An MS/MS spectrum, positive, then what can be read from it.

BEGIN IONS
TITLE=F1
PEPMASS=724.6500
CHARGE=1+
55.0547 14 C4H7+
57.0704 74 C4H9+
67.0545 30 C5H7+
69.0702 31 C5H9+
71.0858 68 C5H11+
81.0700 49 C6H9+
83.0856 34 C6H11+
85.1012 26 C6H13+
93.0699 8 C7H9+
95.0855 66 C7H11+
97.1013 27 C7H13+
99.0804 31 C6H11O+
109.1012 42 C8H13+
111.1171 12 C8H15+
121.1009 18 C9H13+
123.1167 18 C9H15+
127.1118 25 C8H15O+
135.1166 15 C10H15+
265.2517 9 C18H33O+
425.3625 100 C26H49O4+
426.3672 15
437.3625 37 C27H49O4+
439.3792 14 C27H51O4+
451.3782 28 C28H51O4+
465.3941 27 C29H53O4+
479.4097 8 C30H55O4+
563.5028 24 C36H67O4+
591.5342 13 C38H71O4+
END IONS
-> Likely formula C44H82O6 ([M+NH4]+, ion C44H86NO6+). Likely class: Glycerolipids. Retention 11.8 min.

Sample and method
MS platform: Q Exactive
This injection: run type: blank; method: C18 RP-UHPLC positive, Q Exactive
Title: cheese cultures - Jan 2018
MassIVE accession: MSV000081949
